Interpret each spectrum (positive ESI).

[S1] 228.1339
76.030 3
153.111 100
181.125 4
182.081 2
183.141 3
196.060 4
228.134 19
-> Unknown. Elutes at 9.0 min.

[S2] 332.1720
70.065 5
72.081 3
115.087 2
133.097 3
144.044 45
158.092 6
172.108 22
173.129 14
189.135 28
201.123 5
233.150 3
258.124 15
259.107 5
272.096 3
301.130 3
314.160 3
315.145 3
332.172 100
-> C16H22N5O3+; most likely C16H21N5O3 as [M+H]+. No structure assigned. Elutes at 9.0 min.
Peaks:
  70.065 C4H8N+
  72.081 C4H10N+
  115.087 C5H11N2O+
  133.097 C5H13N2O2+
  144.044 C9H6NO+
  158.092 C6H12N3O2+
  172.108 C7H14N3O2+
  173.129 C8H17N2O2+
  189.135 C7H17N4O2+
  201.123 C9H17N2O3+
  258.124 C14H16N3O2+ (C2H6N2O lost)
  259.107 C14H15N2O3+ (C2H7N3 lost)
  301.130 C15H17N4O3+ (CH5N lost)
  315.145 C16H19N4O3+ (NH3 lost)
  332.172 C16H22N5O3+ precursor

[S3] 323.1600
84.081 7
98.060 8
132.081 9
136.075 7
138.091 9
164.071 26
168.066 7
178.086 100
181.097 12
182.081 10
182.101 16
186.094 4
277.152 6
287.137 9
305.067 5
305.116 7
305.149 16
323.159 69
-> C16H23N2O5+; most likely C16H22N2O5 as [M+H]+. No structure assigned. Class: Carboxylic acids and derivatives. Elutes at 9.0 min.
Peaks:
  84.081 C5H10N+
  98.060 C5H8NO+
  132.081 C9H10N+
  136.075 C8H10NO+
  138.091 C8H12NO+
  164.071 C9H10NO2+
  168.066 C8H10NO3+
  178.086 C10H12NO2+
  181.097 C9H13N2O2+
  182.081 C9H12NO3+
  305.149 C16H21N2O4+ (H2O lost)
  323.159 C16H23N2O5+ precursor

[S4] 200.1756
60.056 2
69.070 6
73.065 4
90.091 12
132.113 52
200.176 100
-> C10H22N3O+; most likely C10H21N3O as [M+H]+. No structure assigned. Class: Organonitrogen compounds. Elutes at 9.0 min.
Possible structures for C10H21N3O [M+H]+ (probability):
  0.13 CC(C)=CCNC(=N)NCCCCO (in silico)
  0.03 CC(C)=CCN(CCCCO)C(=N)N (in silico)
  0.84 something else
Peaks:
  69.070 C5H9+
  73.065 C4H9O+
  90.091 C4H12NO+
  132.113 C5H14N3O+ (C5H8 lost)
  200.176 C10H22N3O+ precursor

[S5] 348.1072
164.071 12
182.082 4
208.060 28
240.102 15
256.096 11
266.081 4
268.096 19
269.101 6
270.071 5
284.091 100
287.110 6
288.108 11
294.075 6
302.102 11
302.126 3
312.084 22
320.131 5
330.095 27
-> C17H18NO7+; most likely C17H17NO7 as [M+H]+. No structure assigned. Elutes at 9.0 min.
Peaks:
  164.071 C9H10NO2+
  182.082 C9H12NO3+
  208.060 C10H10NO4+
  240.102 C15H14NO2+
  256.096 C15H14NO3+ (C2H4O4 lost)
  268.096 C16H14NO3+ (CH4O4 lost)
  284.091 C16H14NO4+ (CH2O2 + H2O lost)
  302.102 C16H16NO5+ (CH2O2 lost)

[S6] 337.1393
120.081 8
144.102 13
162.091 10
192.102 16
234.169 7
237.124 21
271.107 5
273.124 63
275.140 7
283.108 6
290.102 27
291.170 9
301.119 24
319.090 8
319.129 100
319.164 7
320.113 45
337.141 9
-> C16H21N2O6+; most likely C16H20N2O6 as [M+H]+. No structure assigned. Elutes at 9.0 min.
Peaks:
  120.081 C8H10N+
  144.102 C7H14NO2+
  162.091 C10H12NO+
  192.102 C11H14NO2+
  237.124 C12H17N2O3+
  271.107 C15H15N2O3+ (CH6O3 lost)
  273.124 C15H17N2O3+ (CH2O2 + H2O lost)
  275.140 C15H19N2O3+ (CH2O3 lost)
  283.108 C16H15N2O3+ (3 H2O lost)
  290.102 C15H16NO5+ (CH5NO lost)
  301.119 C16H17N2O4+ (2 H2O lost)
  319.129 C16H19N2O5+ (H2O lost)
  320.113 C16H18NO6+ (NH3 lost)
  337.141 C16H21N2O6+ precursor

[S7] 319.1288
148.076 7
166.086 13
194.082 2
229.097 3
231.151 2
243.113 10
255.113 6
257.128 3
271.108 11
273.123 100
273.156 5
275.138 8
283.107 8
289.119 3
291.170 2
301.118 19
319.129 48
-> Ion formula probably C16H19N2O5+. May be an in-source fragment of S6. Elutes at 9.0 min.
Peaks:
  148.076 C9H10NO+
  166.086 C9H12NO2+
  243.113 C14H15N2O2+ (C2H4O3 lost)
  255.113 C15H15N2O2+ (CH2O2 + H2O lost)
  271.108 C15H15N2O3+ (CH4O2 lost)
  273.123 C15H17N2O3+ (CH2O2 lost)
  275.138 C15H19N2O3+ (CO2 lost)
  283.107 C16H15N2O3+ (2 H2O lost)
  301.118 C16H17N2O4+ (H2O lost)
  319.129 C16H19N2O5+ precursor

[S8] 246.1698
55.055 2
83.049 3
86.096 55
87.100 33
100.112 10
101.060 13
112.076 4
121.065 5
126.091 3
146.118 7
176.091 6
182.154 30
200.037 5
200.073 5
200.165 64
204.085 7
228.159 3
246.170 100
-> Composition C12H24NO4+; not identified further. Class: Carboxylic acids and derivatives. Elutes at 9.0 min.
Peaks:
  86.096 C5H12N+
  100.112 C6H14N+
  101.060 C5H9O2+
  112.076 C6H10NO+
  121.065 C8H9O+
  126.091 C7H12NO+
  146.118 C7H16NO2+
  176.091 C7H14NO4+ (C5H10 lost)
  182.154 C11H20NO+ (CH2O2 + H2O lost)
  200.165 C11H22NO2+ (CH2O2 lost)
  228.159 C12H22NO3+ (H2O lost)
  246.170 C12H24NO4+ precursor

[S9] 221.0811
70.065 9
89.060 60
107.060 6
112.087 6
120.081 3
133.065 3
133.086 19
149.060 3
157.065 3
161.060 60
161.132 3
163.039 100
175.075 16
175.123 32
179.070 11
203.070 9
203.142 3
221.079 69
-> Composition C12H13O4+; not identified further. Elutes at 9.0 min.
Peaks:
  89.060 C4H9O2+
  161.060 C10H9O2+ (C2H4O2 lost)
  163.039 C9H7O3+ (C3H6O lost)
  175.075 C11H11O2+ (CH2O2 lost)
  179.070 C10H11O3+ (C2H2O lost)
  203.070 C12H11O3+ (H2O lost)
  221.079 C12H13O4+ precursor

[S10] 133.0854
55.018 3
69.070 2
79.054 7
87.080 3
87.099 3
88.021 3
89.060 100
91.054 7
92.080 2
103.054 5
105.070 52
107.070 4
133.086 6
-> Composition C6H13O3+; not identified further. Possibly formed in the source. Elutes at 9.1 min.
Peaks:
  79.054 C6H7+ (3 H2O lost)
  89.060 C4H9O2+ (C2H4O lost)
  133.086 C6H13O3+ precursor

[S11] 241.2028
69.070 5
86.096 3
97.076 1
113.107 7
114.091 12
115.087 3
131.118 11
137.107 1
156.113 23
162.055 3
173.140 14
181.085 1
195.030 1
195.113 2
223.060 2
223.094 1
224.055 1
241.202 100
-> C12H25N4O+; most likely C12H24N4O as [M+H]+. No structure assigned. Class: Carboxylic acids and derivatives. Elutes at 9.1 min.
Possible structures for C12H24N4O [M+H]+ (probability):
  0.29 CC(=O)NCCCCNC(N)=NCC=C(C)C
  0.24 CC(=O)NCCCCN(CC=C(C)C)C(=N)N
  0.47 something else
Peaks:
  69.070 C5H9+
  86.096 C5H12N+
  97.076 C5H9N2+
  113.107 C6H13N2+
  114.091 C6H12NO+
  115.087 C5H11N2O+
  131.118 C6H15N2O+
  137.107 C8H13N2+
  156.113 C7H14N3O+ (C5H11N lost)
  173.140 C7H17N4O+ (C5H8 lost)
  241.202 C12H25N4O+ precursor

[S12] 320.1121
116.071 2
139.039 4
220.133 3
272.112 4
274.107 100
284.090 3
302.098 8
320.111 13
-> Ion formula probably C16H18NO6+. Elutes at 9.1 min.
Peaks:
  274.107 C15H16NO4+ (CH2O2 lost)
  320.111 C16H18NO6+ precursor

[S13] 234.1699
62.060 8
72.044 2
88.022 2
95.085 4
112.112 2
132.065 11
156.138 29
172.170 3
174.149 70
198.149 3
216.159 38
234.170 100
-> C11H24NO4+; most likely C11H23NO4 as [M+H]+. No structure assigned. Elutes at 9.1 min.
Possible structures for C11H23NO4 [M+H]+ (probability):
  0.10 CCCCCC(O)C(CC(=O)O)NCCO (in silico)
  0.90 something else
Peaks:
  62.060 C2H8NO+
  95.085 C7H11+
  132.065 C5H10NO3+
  156.138 C9H18NO+ (C2H6O3 lost)
  174.149 C9H20NO2+ (C2H4O2 lost)
  198.149 C11H20NO2+ (2 H2O lost)
  216.159 C11H22NO3+ (H2O lost)
  234.170 C11H24NO4+ precursor

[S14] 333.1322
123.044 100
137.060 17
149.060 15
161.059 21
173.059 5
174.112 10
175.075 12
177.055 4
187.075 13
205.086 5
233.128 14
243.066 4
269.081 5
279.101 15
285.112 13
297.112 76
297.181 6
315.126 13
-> C18H21O6+; most likely C18H20O6 as [M+H]+. No structure assigned. Elutes at 9.1 min.
Peaks:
  123.044 C7H7O2+
  137.060 C8H9O2+
  149.060 C9H9O2+
  161.059 C10H9O2+
  173.059 C11H9O2+
  175.075 C11H11O2+
  187.075 C12H11O2+
  205.086 C12H13O3+
  269.081 C16H13O4+ (C2H8O2 lost)
  279.101 C18H15O3+ (3 H2O lost)
  285.112 C17H17O4+ (CH4O2 lost)
  297.112 C18H17O4+ (2 H2O lost)

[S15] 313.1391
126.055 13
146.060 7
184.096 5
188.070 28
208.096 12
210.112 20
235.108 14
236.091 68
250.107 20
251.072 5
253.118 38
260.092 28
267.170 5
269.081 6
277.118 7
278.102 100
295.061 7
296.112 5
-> Ion formula probably C14H21N2O6+. Elutes at 9.1 min.
Peaks:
  126.055 C6H8NO2+
  146.060 C9H8NO+
  188.070 C11H10NO2+
  208.096 C11H14NO3+
  210.112 C11H16NO3+
  235.108 C12H15N2O3+ (C2H6O3 lost)
  236.091 C12H14NO4+ (C2H7NO2 lost)
  250.107 C13H16NO4+ (CH5NO2 lost)
  253.118 C12H17N2O4+ (C2H4O2 lost)
  260.092 C14H14NO4+ (2 H2O + NH3 lost)
  277.118 C14H17N2O4+ (2 H2O lost)
  278.102 C14H16NO5+ (H2O + NH3 lost)
  296.112 C14H18NO6+ (NH3 lost)

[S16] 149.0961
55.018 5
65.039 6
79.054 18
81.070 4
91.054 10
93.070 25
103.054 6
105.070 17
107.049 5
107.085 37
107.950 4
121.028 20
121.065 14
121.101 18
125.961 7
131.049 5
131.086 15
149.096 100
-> Composition C10H13O+; not identified further. Elutes at 9.1 min.
Peaks:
  55.018 C3H3O+ (C7H10 lost)
  65.039 C5H5+ (C5H8O lost)
  79.054 C6H7+ (C4H6O lost)
  81.070 C6H9+ (C4H4O lost)
  91.054 C7H7+ (C3H6O lost)
  93.070 C7H9+ (C3H4O lost)
  103.054 C8H7+ (C2H6O lost)
  105.070 C8H9+ (C2H4O lost)
  107.049 C7H7O+ (C3H6 lost)
  107.085 C8H11+ (C2H2O lost)
  121.065 C8H9O+ (C2H4 lost)
  121.101 C9H13+ (CO lost)
  131.086 C10H11+ (H2O lost)
  149.096 C10H13O+ precursor

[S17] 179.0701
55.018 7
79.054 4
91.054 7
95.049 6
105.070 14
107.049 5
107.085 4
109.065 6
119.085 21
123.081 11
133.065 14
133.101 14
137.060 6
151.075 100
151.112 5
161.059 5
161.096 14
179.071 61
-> Composition C10H11O3+; not identified further. Elutes at 9.1 min.
Peaks:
  55.018 C3H3O+
  79.054 C6H7+
  91.054 C7H7+ (C3H4O3 lost)
  95.049 C6H7O+ (C4H4O2 lost)
  105.070 C8H9+ (C2H2O3 lost)
  107.049 C7H7O+ (C3H4O2 lost)
  107.085 C8H11+ (C2O3 lost)
  109.065 C7H9O+ (C3H2O2 lost)
  123.081 C8H11O+ (C2O2 lost)
  133.065 C9H9O+ (CH2O2 lost)
  137.060 C8H9O2+ (C2H2O lost)
  151.075 C9H11O2+ (CO lost)
  161.059 C10H9O2+ (H2O lost)
  179.071 C10H11O3+ precursor

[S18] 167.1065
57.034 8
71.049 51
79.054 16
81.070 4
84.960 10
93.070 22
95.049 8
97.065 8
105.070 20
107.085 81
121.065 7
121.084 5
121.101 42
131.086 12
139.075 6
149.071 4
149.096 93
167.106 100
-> Composition C10H15O2+; not identified further. Elutes at 9.1 min.
Peaks:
  57.034 C3H5O+
  71.049 C4H7O+ (C6H8O lost)
  79.054 C6H7+ (C4H8O2 lost)
  93.070 C7H9+ (C3H6O2 lost)
  95.049 C6H7O+ (C4H8O lost)
  97.065 C6H9O+ (C4H6O lost)
  105.070 C8H9+ (C2H6O2 lost)
  107.085 C8H11+ (C2H4O2 lost)
  121.065 C8H9O+ (C2H6O lost)
  121.101 C9H13+ (CH2O2 lost)
  131.086 C10H11+ (2 H2O lost)
  139.075 C8H11O2+ (C2H4 lost)
  149.096 C10H13O+ (H2O lost)
  167.106 C10H15O2+ precursor

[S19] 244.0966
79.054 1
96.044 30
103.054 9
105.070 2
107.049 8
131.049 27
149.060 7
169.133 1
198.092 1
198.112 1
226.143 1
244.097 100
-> Composition C14H14NO3+; not identified further. Class: Phenylpropanoic acids. Elutes at 9.1 min.
Possible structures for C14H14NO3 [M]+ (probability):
  0.30 2-(3-hydroxypyridin-1-ium-1-yl)-3-phenylpropanoate, O=C(O)C(Cc1ccccc1)[n+]1cccc(O)c1
  0.70 something else
Peaks:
  96.044 C5H6NO+
  103.054 C8H7+
  105.070 C8H9+
  107.049 C7H7O+
  131.049 C9H7O+
  149.060 C9H9O2+ (C5H5NO lost)
  244.097 C14H14NO3+ precursor

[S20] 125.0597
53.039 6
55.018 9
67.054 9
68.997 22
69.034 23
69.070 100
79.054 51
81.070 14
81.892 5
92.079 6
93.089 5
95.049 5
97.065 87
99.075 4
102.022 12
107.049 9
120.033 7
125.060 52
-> Composition C7H9O2+; not identified further. Elutes at 9.2 min.
Peaks:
  53.039 C4H5+ (C3H4O2 lost)
  55.018 C3H3O+ (C4H6O lost)
  67.054 C5H7+ (C2H2O2 lost)
  68.997 C3HO2+ (C4H8 lost)
  69.034 C4H5O+ (C3H4O lost)
  69.070 C5H9+ (C2O2 lost)
  79.054 C6H7+ (CH2O2 lost)
  81.070 C6H9+ (CO2 lost)
  95.049 C6H7O+ (CH2O lost)
  97.065 C6H9O+ (CO lost)
  107.049 C7H7O+ (H2O lost)
  125.060 C7H9O2+ precursor

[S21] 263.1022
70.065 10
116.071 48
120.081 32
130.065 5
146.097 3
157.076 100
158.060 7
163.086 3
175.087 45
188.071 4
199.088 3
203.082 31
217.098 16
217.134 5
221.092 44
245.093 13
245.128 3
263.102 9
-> C13H15N2O4+; most likely C13H14N2O4 as [M+H]+. No structure assigned. Class: Indoles and derivatives. Elutes at 9.2 min.
Possible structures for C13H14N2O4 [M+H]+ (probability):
  0.40 CC(=O)N1C(C(=O)O)CC2(O)c3ccccc3NC12
  0.16 2-acetamido-3-(2-oxo-1,3-dihydroindol-3-yl)propanoic acid, CC(=O)NC(CC1C(=O)Nc2ccccc21)C(=O)O
  0.44 something else
Peaks:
  70.065 C4H8N+
  116.071 C5H10NO2+
  120.081 C8H10N+
  130.065 C9H8N+
  157.076 C10H9N2+
  158.060 C10H8NO+
  175.087 C10H11N2O+ (C3H4O3 lost)
  203.082 C11H11N2O2+ (C2H4O2 lost)
  221.092 C11H13N2O3+ (C2H2O lost)
  263.102 C13H15N2O4+ precursor

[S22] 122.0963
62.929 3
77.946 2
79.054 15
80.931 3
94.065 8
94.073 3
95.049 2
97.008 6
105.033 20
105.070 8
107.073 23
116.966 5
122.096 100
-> C8H12N+; most likely C8H11N as [M+H]+. No structure assigned. Elutes at 9.2 min.
Possible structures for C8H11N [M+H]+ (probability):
  0.06 5-Ethyl-2-methylpyridine, CCc1ccc(C)nc1
  0.05 2,5-Xylidine, Cc1ccc(C)c(N)c1
  0.04 3,5-Xylidine, Cc1cc(C)cc(N)c1
  0.85 something else
Peaks:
  79.054 C6H7+ (C2H5N lost)
  94.065 C6H8N+ (C2H4 lost)
  105.070 C8H9+ (NH3 lost)
  107.073 C7H9N+•
  122.096 C8H12N+ precursor

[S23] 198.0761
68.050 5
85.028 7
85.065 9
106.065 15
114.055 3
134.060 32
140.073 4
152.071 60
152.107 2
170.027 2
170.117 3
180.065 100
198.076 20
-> Composition C9H12NO4+; not identified further. Elutes at 9.2 min.
Peaks:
  68.050 C4H6N+
  85.028 C4H5O2+
  85.065 C5H9O+
  106.065 C7H8N+ (C2H4O4 lost)
  134.060 C8H8NO+ (CH2O2 + H2O lost)
  152.071 C8H10NO2+ (CH2O2 lost)
  180.065 C9H10NO3+ (H2O lost)
  198.076 C9H12NO4+ precursor

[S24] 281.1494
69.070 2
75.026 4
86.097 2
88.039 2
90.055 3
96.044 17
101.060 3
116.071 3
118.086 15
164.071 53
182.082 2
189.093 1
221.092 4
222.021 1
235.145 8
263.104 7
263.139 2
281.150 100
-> C14H21N2O4+; most likely C14H20N2O4 as [M+H]+. No structure assigned. Class: Carboxylic acids and derivatives. Elutes at 9.2 min.
Peaks:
  90.055 C3H8NO2+
  96.044 C5H6NO+
  101.060 C5H9O2+
  116.071 C5H10NO2+
  118.086 C5H12NO2+
  164.071 C9H10NO2+
  221.092 C11H13N2O3+ (C3H8O lost)
  235.145 C13H19N2O2+ (CH2O2 lost)
  263.139 C14H19N2O3+ (H2O lost)
  281.150 C14H21N2O4+ precursor

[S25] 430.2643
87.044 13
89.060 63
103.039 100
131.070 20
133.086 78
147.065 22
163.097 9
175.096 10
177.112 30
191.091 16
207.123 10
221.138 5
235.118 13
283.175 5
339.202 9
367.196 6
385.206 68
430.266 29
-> C18H40NO10+; most likely C18H36O10 as [M+NH4]+. No structure assigned. Elutes at 9.2 min.
Possible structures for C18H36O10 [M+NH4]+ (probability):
  0.35 CCOC(=O)COCCOCCOCCOCCOCCOCCOCCO
  0.13 COC(=O)CCOCCOCCOCCOCCOCCOCCOCCO
  0.52 something else
Peaks:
  87.044 C4H7O2+
  89.060 C4H9O2+
  103.039 C4H7O3+
  131.070 C6H11O3+
  133.086 C6H13O3+
  147.065 C6H11O4+
  163.097 C7H15O4+
  175.096 C8H15O4+
  177.112 C8H17O4+
  191.091 C8H15O5+
  207.123 C9H19O5+
  221.138 C10H21O5+
  235.118 C10H19O6+
  283.175 C12H27O7+
  339.202 C15H31O8+ (C3H9NO2 lost)
  367.196 C16H31O9+ (C2H9NO lost)
  385.206 C16H33O10+ (C2H7N lost)
  430.266 C18H40NO10+ precursor

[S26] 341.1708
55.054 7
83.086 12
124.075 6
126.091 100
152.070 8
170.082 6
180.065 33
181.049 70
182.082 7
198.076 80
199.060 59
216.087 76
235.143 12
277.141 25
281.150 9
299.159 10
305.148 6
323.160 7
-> Ion formula probably C16H25N2O6+. Elutes at 9.2 min.
Peaks:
  55.054 C4H7+
  83.086 C6H11+
  124.075 C7H10NO+
  126.091 C7H12NO+
  152.070 C8H10NO2+
  170.082 C8H12NO3+
  180.065 C9H10NO3+
  181.049 C9H9O4+
  182.082 C9H12NO3+
  198.076 C9H12NO4+
  199.060 C9H11O5+
  216.087 C9H14NO5+
  235.143 C13H19N2O2+
  281.150 C14H21N2O4+ (C2H4O2 lost)
  299.159 C14H23N2O5+ (C2H2O lost)
  323.160 C16H23N2O5+ (H2O lost)

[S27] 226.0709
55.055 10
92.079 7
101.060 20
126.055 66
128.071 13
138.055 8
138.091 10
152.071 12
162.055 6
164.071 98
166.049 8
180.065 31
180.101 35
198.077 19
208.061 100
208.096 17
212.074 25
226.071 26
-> C10H12NO5+; most likely C10H11NO5 as [M+H]+. No structure assigned. Elutes at 9.2 min.
Peaks:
  55.055 C4H7+
  101.060 C5H9O2+
  126.055 C6H8NO2+
  128.071 C6H10NO2+ (C4H2O3 lost)
  138.055 C7H8NO2+ (C3H4O3 lost)
  138.091 C8H12NO+ (C2O4 lost)
  152.071 C8H10NO2+ (C2H2O3 lost)
  162.055 C9H8NO2+ (CH2O2 + H2O lost)
  164.071 C9H10NO2+ (CH2O3 lost)
  166.049 C8H8NO3+ (C2H4O2 lost)
  180.065 C9H10NO3+ (CH2O2 lost)
  198.077 C9H12NO4+ (CO lost)
  208.061 C10H10NO4+ (H2O lost)
  226.071 C10H12NO5+ precursor

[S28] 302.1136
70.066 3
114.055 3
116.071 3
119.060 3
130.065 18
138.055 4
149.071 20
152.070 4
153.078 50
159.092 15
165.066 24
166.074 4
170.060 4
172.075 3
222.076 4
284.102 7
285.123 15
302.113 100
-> C15H16N3O4+; most likely C15H15N3O4 as [M+H]+. No structure assigned. Elutes at 9.3 min.
Peaks:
  70.066 C4H8N+
  114.055 C5H8NO2+
  116.071 C5H10NO2+
  119.060 C7H7N2+
  130.065 C9H8N+
  138.055 C7H8NO2+
  149.071 C8H9N2O+
  152.070 C8H10NO2+
  153.078 C8H11NO2+•
  159.092 C10H11N2+
  165.066 C8H9N2O2+
  170.060 C11H8NO+
  172.075 C11H10NO+
  222.076 C11H12NO4+ (C4H4N2 lost)
  284.102 C15H14N3O3+ (H2O lost)
  302.113 C15H16N3O4+ precursor

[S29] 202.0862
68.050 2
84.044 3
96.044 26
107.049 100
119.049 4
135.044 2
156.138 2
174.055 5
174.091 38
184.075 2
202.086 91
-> Ion formula probably C12H12NO2+. Elutes at 9.3 min.
Peaks:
  96.044 C5H6NO+
  107.049 C7H7O+ (C5H5NO lost)
  174.055 C10H8NO2+ (C2H4 lost)
  174.091 C11H12NO+ (CO lost)
  202.086 C12H12NO2+ precursor

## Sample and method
Species: Homo sapiens
Preparation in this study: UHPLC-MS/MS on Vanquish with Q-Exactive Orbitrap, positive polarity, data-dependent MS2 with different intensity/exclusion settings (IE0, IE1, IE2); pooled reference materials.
Material: stool
Treatment: vegan diet
Method: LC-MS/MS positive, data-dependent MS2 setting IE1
Extract: lyophilized
Title: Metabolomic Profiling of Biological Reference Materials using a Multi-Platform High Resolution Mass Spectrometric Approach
